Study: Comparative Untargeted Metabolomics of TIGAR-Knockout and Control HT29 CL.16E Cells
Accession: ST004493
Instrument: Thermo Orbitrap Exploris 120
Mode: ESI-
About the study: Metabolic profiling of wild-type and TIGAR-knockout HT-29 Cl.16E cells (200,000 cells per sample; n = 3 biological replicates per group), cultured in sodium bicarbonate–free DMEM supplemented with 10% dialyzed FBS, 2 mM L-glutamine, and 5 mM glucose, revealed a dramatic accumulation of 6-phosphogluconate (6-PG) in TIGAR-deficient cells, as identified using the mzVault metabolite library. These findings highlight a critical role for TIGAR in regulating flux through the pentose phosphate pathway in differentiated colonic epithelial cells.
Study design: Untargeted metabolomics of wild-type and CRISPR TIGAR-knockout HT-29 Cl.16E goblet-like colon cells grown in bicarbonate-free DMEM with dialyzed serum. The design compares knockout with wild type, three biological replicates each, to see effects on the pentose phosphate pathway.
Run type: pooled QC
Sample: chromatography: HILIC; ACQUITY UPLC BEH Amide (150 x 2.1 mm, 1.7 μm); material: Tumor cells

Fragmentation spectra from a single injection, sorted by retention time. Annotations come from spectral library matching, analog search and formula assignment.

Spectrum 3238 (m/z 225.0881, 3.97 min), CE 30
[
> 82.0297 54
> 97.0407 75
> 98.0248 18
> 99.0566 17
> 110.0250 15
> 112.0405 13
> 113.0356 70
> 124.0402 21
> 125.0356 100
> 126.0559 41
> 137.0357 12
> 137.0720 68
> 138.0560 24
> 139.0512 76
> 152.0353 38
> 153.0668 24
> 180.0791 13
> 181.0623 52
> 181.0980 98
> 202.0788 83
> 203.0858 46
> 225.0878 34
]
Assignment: Likely formula C10H14N2O4 ([M-H]-, ion C10H13N2O4-). Estimated probability 0.98.
Peak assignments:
225.0878: C10H13N2O4- precursor
181.0980: C9H13N2O2- loss of CO2
181.0623: C8H9N2O3- loss of C2H4O
153.0668: C7H9N2O2- loss of C3H4O2
152.0353: C7H6NO3- loss of C3H7NO
139.0512: C6H7N2O2- loss of C4H6O2
138.0560: C7H8NO2- loss of C3H5NO2
137.0720: C7H9N2O- loss of C3H4O3
137.0357: C6H5N2O2- loss of C4H8O2
126.0559: C6H8NO2- loss of C4H5NO2
125.0356: C5H5N2O2- loss of C5H8O2
124.0402: C6H6NO2- loss of C4H7NO2
113.0356: C4H5N2O2- loss of C6H8O2
112.0405: C5H6NO2- loss of C5H7NO2
110.0250: C5H4NO2- loss of C5H9NO2
99.0566: C4H7N2O- loss of C6H6O3
98.0248: C4H4NO2- loss of C6H9NO2
97.0407: C4H5N2O- loss of C6H8O3
82.0297: C4H4NO- loss of C6H9NO3

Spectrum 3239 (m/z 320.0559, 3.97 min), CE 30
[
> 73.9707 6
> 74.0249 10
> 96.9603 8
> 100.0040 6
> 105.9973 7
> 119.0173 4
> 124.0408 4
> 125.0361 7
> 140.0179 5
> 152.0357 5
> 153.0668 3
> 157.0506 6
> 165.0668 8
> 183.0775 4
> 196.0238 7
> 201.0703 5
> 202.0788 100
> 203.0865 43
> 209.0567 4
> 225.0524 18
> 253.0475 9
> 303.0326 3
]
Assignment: The ion is C10H14N3O7S-. Likely class: Carboxylic acids and derivatives. Estimated probability 0.94.
Peak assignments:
225.0524: C9H9N2O5- loss of CH5NO2S
201.0703: C8H13N2O2S- loss of C2HNO5
165.0668: C8H9N2O2- loss of C2H5NO5S
157.0506: C7H9O4- loss of C3H5N3O3S
152.0357: C7H6NO3- loss of C3H8N2O4S
140.0179: C6H6NOS- loss of C4H8N2O6
125.0361: C5H5N2O2- loss of C5H9NO5S
119.0173: C4H7O2S-
105.9973: C2H4NO2S-
100.0040: C3H2NO3-
96.9603: HO4S-
74.0249: C2H4NO2-
73.9707: CNOS-

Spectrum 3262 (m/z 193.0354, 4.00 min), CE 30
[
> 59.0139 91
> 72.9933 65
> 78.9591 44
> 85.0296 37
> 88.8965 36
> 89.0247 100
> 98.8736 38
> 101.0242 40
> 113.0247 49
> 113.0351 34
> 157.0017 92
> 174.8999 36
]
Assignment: The ion is C6H9O7-. Estimated probability 1.00.
Peak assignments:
113.0247: C5H5O3- loss of CH4O4
101.0242: C4H5O3- loss of C2H4O4
89.0247: C3H5O3- loss of C3H4O4
85.0296: C4H5O2- loss of C2H4O5
72.9933: C2HO3- loss of C4H8O4
59.0139: C2H3O2- loss of C4H6O5

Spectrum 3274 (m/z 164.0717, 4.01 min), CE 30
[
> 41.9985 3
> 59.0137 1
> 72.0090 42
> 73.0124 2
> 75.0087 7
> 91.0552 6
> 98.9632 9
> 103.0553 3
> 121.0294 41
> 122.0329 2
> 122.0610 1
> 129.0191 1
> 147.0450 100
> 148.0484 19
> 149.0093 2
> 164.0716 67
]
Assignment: Neutral formula C9H11NO2 ([M-H]-); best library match Phenylalanine, SMILES NC(Cc1ccccc1)C(=O)O. Compound class: Organic acids and derivatives / Carboxylic acids and derivatives.
Peak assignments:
164.0716: C9H10NO2- precursor
147.0450: C9H7O2- loss of NH3
121.0294: C7H5O2- loss of C2H5N
103.0553: C8H7- loss of CH3NO2
91.0552: C7H7- (piece *Cc1ccccc1)
72.0090: C2H2NO2- loss of C7H8

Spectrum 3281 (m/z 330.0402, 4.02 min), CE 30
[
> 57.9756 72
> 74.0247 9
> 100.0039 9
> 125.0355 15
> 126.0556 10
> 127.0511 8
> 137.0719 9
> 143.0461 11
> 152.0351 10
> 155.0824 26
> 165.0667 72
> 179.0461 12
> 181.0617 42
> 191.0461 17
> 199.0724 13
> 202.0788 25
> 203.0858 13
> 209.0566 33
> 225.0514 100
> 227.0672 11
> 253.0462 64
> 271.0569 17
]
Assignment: Likely formula C11H13N3O7S ([M-H]-, ion C11H12N3O7S-). Estimated probability 0.92.
Peak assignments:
271.0569: C10H11N2O7- loss of CHNS
253.0462: C10H9N2O6- loss of CH3NOS
227.0672: C9H11N2O5- loss of C2HNO2S
225.0514: C9H9N2O5- loss of C2H3NO2S
209.0566: C9H9N2O4- loss of C2H3NO3S
199.0724: C8H11N2O4- loss of C3HNO3S
191.0461: C9H7N2O3- loss of C2H5NO4S
181.0617: C8H9N2O3- loss of C3H3NO4S
179.0461: C8H7N2O3- loss of C3H5NO4S
165.0667: C8H9N2O2- loss of C3H3NO5S
152.0351: C7H6NO3- loss of C4H6N2O4S
143.0461: C5H7N2O3- loss of C6H5NO4S
137.0719: C7H9N2O- loss of C4H3NO6S
127.0511: C5H7N2O2-
126.0556: C6H8NO2-
125.0355: C5H5N2O2-
100.0039: C3H2NO3-
74.0247: C2H4NO2-
57.9756: CNS-

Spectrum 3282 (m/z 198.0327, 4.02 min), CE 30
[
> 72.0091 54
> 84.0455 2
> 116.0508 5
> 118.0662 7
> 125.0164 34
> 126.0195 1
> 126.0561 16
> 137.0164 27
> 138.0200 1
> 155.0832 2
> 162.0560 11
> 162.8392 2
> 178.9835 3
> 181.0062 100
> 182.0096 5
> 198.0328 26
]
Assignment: The ion is C9H9ClNO2-. Likely class: Carboxylic acids and derivatives. Estimated probability 1.00.
Peak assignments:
198.0328: C9H9ClNO2- precursor
181.0062: C9H6ClO2- loss of NH3
162.0560: C9H8NO2- loss of HCl
137.0164: C8H6Cl- loss of CH3NO2
126.0561: C6H8NO2- loss of C3HCl
125.0164: C7H6Cl- loss of C2H3NO2
118.0662: C8H8N- loss of CHClO2
116.0508: C8H6N- loss of CH3ClO2
72.0091: C2H2NO2- loss of C7H7Cl

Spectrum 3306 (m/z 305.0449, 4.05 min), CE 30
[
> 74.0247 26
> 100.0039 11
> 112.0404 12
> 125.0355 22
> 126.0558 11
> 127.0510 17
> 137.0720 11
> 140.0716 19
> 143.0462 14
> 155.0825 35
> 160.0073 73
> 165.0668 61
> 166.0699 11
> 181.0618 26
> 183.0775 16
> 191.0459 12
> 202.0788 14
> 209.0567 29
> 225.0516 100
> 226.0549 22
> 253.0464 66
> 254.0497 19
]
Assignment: Ion formula probably C10H13N2O7S-. Estimated probability 0.81.
Peak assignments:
253.0464: C10H9N2O6- loss of H4OS
225.0516: C9H9N2O5- loss of CH4O2S
209.0567: C9H9N2O4- loss of CH4O3S
191.0459: C9H7N2O3- loss of CH6O4S
183.0775: C8H11N2O3- loss of C2H2O4S
181.0618: C8H9N2O3- loss of C2H4O4S
165.0668: C8H9N2O2- loss of C2H4O5S
160.0073: C5H6NO3S- loss of C5H7NO4
155.0825: C7H11N2O2- loss of C3H2O5S
143.0462: C5H7N2O3- loss of C5H6O4S
140.0716: C7H10NO2- loss of C3H3NO5S
137.0720: C7H9N2O- loss of C3H4O6S
127.0510: C5H7N2O2- loss of C5H6O5S
126.0558: C6H8NO2- loss of C4H5NO5S
125.0355: C5H5N2O2- loss of C5H8O5S
112.0404: C5H6NO2- loss of C5H7NO5S
100.0039: C3H2NO3-
74.0247: C2H4NO2-

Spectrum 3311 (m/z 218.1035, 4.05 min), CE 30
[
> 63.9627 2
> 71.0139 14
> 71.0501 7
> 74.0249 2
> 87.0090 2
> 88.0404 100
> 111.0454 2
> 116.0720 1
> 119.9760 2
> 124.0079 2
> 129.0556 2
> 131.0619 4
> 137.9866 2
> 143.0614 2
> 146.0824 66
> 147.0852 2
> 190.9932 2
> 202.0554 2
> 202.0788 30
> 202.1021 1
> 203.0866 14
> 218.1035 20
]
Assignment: C9H17NO5, seen as [M-H]-; assigned to pantothenic acid, CC(C)(CO)C(O)C(=O)NCCC(=O)O. Likely class: Organooxygen compounds. Estimated probability 0.94.
Peak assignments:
218.1035: C9H16NO5- precursor
146.0824: C6H12NO3- (piece *NC(=O)C(O)C(C)(C)CO)
88.0404: C3H6NO2- loss of C6H10O3
71.0501: C4H7O- (piece *C(C)(C)CO)
71.0139: C3H3O2- loss of C6H13NO3
Ranked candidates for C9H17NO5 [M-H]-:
94% pantothenic acid, CC(C)(CO)C(O)C(=O)NCCC(=O)O
6% something else

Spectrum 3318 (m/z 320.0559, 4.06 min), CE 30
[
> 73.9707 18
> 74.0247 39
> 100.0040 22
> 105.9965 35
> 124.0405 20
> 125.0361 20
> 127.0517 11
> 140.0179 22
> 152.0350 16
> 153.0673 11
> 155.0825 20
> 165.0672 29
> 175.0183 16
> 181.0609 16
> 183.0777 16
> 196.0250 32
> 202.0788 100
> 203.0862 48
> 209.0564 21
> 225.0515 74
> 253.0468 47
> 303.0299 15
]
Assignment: The ion is C10H14N3O7S-. Likely class: Carboxylic acids and derivatives. Estimated probability 0.94.
Peak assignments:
303.0299: C10H11N2O7S- loss of NH3
253.0468: C10H9N2O6- loss of H5NOS
225.0515: C9H9N2O5- loss of CH5NO2S
209.0564: C9H9N2O4- loss of CH5NO3S
196.0250: C8H6NO5- loss of C2H8N2O2S
183.0777: C8H11N2O3- loss of C2H3NO4S
181.0609: C8H9N2O3- loss of C2H5NO4S
175.0183: C5H7N2O3S- loss of C5H7NO4
165.0672: C8H9N2O2- loss of C2H5NO5S
155.0825: C7H11N2O2- loss of C3H3NO5S
153.0673: C7H9N2O2- loss of C3H5NO5S
152.0350: C7H6NO3- loss of C3H8N2O4S
140.0179: C6H6NOS- loss of C4H8N2O6
127.0517: C5H7N2O2- loss of C5H7NO5S
125.0361: C5H5N2O2- loss of C5H9NO5S
124.0405: C6H6NO2- loss of C4H8N2O5S
105.9965: C2H4NO2S-
100.0040: C3H2NO3-
74.0247: C2H4NO2-
73.9707: CNOS-

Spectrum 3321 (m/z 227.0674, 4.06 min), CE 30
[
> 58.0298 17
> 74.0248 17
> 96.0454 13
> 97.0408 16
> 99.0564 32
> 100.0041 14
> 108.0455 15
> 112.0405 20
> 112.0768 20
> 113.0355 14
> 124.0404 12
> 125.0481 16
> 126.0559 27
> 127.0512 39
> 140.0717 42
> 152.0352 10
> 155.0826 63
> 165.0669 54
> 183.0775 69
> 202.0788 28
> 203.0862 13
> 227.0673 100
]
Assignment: The ion is C9H11N2O5-. Likely class: Carboxylic acids and derivatives. Estimated probability 0.99.
Peak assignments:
227.0673: C9H11N2O5- precursor
183.0775: C8H11N2O3- loss of CO2
165.0669: C8H9N2O2- loss of CH2O3
155.0826: C7H11N2O2- loss of C2O3
152.0352: C7H6NO3- loss of C2H5NO2
140.0717: C7H10NO2- loss of C2HNO3
127.0512: C5H7N2O2- loss of C4H4O3
126.0559: C6H8NO2- loss of C3H3NO3
125.0481: C6H7NO2-•
124.0404: C6H6NO2- loss of C3H5NO3
113.0355: C4H5N2O2- loss of C5H6O3
112.0768: C6H10NO- loss of C3HNO4
112.0405: C5H6NO2- loss of C4H5NO3
108.0455: C6H6NO- loss of C3H5NO4
100.0041: C3H2NO3- loss of C6H9NO2
99.0564: C4H7N2O- loss of C5H4O4
97.0408: C4H5N2O- loss of C5H6O4
96.0454: C5H6NO- loss of C4H5NO4
74.0248: C2H4NO2- loss of C7H7NO3
58.0298: C2H4NO- loss of C7H7NO4

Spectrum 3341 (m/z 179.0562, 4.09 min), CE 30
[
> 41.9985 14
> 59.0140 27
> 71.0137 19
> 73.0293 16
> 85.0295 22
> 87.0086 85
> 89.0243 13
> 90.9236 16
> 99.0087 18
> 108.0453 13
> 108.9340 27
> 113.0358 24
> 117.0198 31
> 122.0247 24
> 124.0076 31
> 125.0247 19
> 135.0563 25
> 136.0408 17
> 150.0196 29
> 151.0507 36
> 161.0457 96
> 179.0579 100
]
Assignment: The ion is C6H11O6-. Estimated probability 1.00.
Peak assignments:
179.0579: C6H11O6- precursor
161.0457: C6H9O5- loss of H2O
125.0247: C6H5O3- loss of 3 H2O
117.0198: C4H5O4- loss of C2H6O2
99.0087: C4H3O3- loss of C2H8O3
89.0243: C3H5O3- loss of C3H6O3
87.0086: C3H3O3- loss of C3H8O3
85.0295: C4H5O2- loss of C2H6O4
73.0293: C3H5O2- loss of C3H6O4
71.0137: C3H3O2- loss of C3H8O4
59.0140: C2H3O2- loss of C4H8O4
Ranked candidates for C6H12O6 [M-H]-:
25% myo-Inositol, OC1C(O)C(O)C(O)C(O)C1O
5% 2-methylcyclopentane-1,1,2,3,4,5-hexol, CC1(O)C(O)C(O)C(O)C1(O)O
70% something else

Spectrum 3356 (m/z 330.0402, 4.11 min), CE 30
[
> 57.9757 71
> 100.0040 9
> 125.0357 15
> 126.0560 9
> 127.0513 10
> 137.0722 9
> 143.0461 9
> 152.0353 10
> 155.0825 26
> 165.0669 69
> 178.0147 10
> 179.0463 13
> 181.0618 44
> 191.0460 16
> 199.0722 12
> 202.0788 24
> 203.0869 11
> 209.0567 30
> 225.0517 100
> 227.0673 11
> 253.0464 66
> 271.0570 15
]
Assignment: Likely formula C11H13N3O7S ([M-H]-, ion C11H12N3O7S-). Estimated probability 0.92.
Peak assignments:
271.0570: C10H11N2O7- loss of CHNS
253.0464: C10H9N2O6- loss of CH3NOS
227.0673: C9H11N2O5- loss of C2HNO2S
225.0517: C9H9N2O5- loss of C2H3NO2S
209.0567: C9H9N2O4- loss of C2H3NO3S
199.0722: C8H11N2O4- loss of C3HNO3S
191.0460: C9H7N2O3- loss of C2H5NO4S
181.0618: C8H9N2O3- loss of C3H3NO4S
179.0463: C8H7N2O3- loss of C3H5NO4S
165.0669: C8H9N2O2- loss of C3H3NO5S
152.0353: C7H6NO3- loss of C4H6N2O4S
143.0461: C5H7N2O3- loss of C6H5NO4S
137.0722: C7H9N2O- loss of C4H3NO6S
127.0513: C5H7N2O2-
126.0560: C6H8NO2-
125.0357: C5H5N2O2-
100.0040: C3H2NO3-
57.9757: CNS-
